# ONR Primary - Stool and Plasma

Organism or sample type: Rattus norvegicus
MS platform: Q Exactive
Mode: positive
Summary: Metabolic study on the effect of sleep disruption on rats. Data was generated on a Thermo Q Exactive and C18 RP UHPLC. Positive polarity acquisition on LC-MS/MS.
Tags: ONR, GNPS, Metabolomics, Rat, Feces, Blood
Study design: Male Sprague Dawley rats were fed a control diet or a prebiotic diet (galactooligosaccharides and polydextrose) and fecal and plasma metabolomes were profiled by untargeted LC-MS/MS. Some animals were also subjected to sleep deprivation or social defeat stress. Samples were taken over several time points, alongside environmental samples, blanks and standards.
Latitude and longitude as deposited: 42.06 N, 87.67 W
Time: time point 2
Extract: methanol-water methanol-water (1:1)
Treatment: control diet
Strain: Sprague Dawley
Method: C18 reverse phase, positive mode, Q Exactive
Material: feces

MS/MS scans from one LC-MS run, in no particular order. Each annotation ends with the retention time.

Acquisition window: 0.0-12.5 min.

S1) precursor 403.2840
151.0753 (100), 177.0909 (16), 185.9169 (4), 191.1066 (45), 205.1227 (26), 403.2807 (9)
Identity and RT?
Composition C25H39O4+; not identified further. Estimated probability 1.00. Observed at 7.08 min.
Peaks: 403.2807 precursor; 205.1227 C13H17O2+; 191.1066 C12H15O2+; 177.0909 C11H13O2+; 151.0753 C9H11O2+

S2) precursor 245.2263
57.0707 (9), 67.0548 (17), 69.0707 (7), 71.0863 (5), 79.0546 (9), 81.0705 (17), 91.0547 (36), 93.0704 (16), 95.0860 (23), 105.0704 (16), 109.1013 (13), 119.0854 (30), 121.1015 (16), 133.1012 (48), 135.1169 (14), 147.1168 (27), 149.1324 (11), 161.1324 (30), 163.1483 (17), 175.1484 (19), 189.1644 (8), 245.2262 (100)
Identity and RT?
Composition C18H29+; not identified further. Estimated probability 1.00. Observed at 7.14 min.
Peaks: 245.2262 precursor; 189.1644 C14H21+ loss of C4H8; 175.1484 C13H19+ loss of C5H10; 163.1483 C12H19+ loss of C6H10; 161.1324 C12H17+ loss of C6H12; 149.1324 C11H17+ loss of C7H12; 147.1168 C11H15+ loss of C7H14; 135.1169 C10H15+; 133.1012 C10H13+; 121.1015 C9H13+; 119.0854 C9H11+; 109.1013 C8H13+; 105.0704 C8H9+; 95.0860 C7H11+; 93.0704 C7H9+; 91.0547 C7H7+; 81.0705 C6H9+; 79.0546 C6H7+; 71.0863 C5H11+; 69.0707 C5H9+; 67.0548 C5H7+; 57.0707 C4H9+

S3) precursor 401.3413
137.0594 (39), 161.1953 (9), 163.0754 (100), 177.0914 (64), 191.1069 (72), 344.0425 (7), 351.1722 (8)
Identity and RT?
Composition C27H45O2+; not identified further. Estimated probability 0.99. Observed at 8.29 min.
Peaks: 191.1069 C12H15O2+; 177.0914 C11H13O2+; 163.0754 C10H11O2+; 137.0594 C8H9O2+

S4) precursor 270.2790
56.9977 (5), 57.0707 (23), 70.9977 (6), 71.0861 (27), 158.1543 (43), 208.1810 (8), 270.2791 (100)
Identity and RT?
Likely formula C17H35NO ([M+H]+, ion C17H36NO+). Estimated probability 0.96. Observed at 7.81 min.
Structure candidates for C17H35NO [M+H]+, most likely first: N,N-bis(2-ethylhexyl)formamide, CCCCC(CC)CN(C=O)CC(CC)CCCC, p=0.28; N,N-dioctylformamide, CCCCCCCCN(C=O)CCCCCCCC, p=0.06; N-octylnonanamide, CCCCCCCCNC(=O)CCCCCCCC, p=0.04; something else, p=0.62
Peaks: 270.2791 precursor; 158.1543 C9H20NO+; 71.0861 C5H11+; 57.0707 C4H9+

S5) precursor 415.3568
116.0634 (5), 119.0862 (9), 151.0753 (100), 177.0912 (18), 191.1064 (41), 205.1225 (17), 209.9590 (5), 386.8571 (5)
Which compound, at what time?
Tentative composition C28H47O2+. Class: Prenol lipids. Estimated probability 0.87. Observed at 8.44 min.
Peaks: 205.1225 C13H17O2+; 191.1064 C12H15O2+; 177.0912 C11H13O2+; 151.0753 C9H11O2+; 119.0862 C9H11+

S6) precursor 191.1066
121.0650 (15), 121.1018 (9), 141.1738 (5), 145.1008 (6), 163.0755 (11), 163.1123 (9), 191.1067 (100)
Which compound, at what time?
Composition C12H15O2+; not identified further. Estimated probability 0.99. Observed at 7.91 min.
Peaks: 191.1067 precursor; 163.1123 C11H15O+ loss of CO; 163.0755 C10H11O2+ loss of C2H4; 145.1008 C11H13+ loss of CH2O2; 121.1018 C9H13+ loss of C3H2O2; 121.0650 C8H9O+ loss of C4H6O

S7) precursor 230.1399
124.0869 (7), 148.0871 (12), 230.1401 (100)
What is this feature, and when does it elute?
Composition C12H16N5+; not identified further. Estimated probability 0.91. Observed at 7.95 min.
Peaks: 230.1401 precursor; 148.0871 C8H10N3+ loss of C4H6N2; 124.0869 C6H10N3+

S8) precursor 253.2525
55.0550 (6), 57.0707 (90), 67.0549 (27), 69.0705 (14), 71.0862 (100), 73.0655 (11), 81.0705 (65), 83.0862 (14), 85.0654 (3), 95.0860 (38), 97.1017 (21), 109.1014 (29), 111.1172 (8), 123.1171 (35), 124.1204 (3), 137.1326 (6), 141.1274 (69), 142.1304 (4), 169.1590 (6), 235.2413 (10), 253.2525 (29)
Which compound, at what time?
Composition C17H33O+; not identified further. Estimated probability 1.00. Observed at 7.13 min.
Peaks: 253.2525 precursor; 169.1590 C11H21O+ loss of C6H12; 141.1274 C9H17O+; 137.1326 C10H17+; 123.1171 C9H15+; 111.1172 C8H15+; 109.1014 C8H13+; 97.1017 C7H13+; 95.0860 C7H11+; 83.0862 C6H11+; 81.0705 C6H9+; 73.0655 C4H9O+; 71.0862 C5H11+; 69.0705 C5H9+; 67.0549 C5H7+; 57.0707 C4H9+; 55.0550 C4H7+

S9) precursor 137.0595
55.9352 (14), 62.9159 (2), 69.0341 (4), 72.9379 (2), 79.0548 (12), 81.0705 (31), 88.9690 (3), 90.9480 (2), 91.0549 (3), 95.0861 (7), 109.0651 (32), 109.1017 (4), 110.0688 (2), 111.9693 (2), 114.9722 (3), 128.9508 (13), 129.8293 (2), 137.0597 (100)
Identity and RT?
Composition C8H9O2+; not identified further. Estimated probability 1.00. Observed at 7.08 min.
Peaks: 137.0597 precursor; 109.0651 C7H9O+ loss of CO; 91.0549 C7H7+ loss of CH2O2; 81.0705 C6H9+ loss of C2O2; 79.0548 C6H7+ loss of C2H2O2; 69.0341 C4H5O+ loss of C4H4O

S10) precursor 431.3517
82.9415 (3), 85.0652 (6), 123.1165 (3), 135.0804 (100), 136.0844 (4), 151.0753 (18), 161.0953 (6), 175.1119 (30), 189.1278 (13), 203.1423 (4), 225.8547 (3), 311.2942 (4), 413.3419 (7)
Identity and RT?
Composition C28H47O3+; not identified further. Estimated probability 0.99. Observed at 7.38 min.
Peaks: 413.3419 C28H45O2+ loss of H2O; 203.1423 C14H19O+; 189.1278 C13H17O+; 175.1119 C12H15O+; 161.0953 C11H13O+; 151.0753 C9H11O2+; 135.0804 C9H11O+; 85.0652 C5H9O+
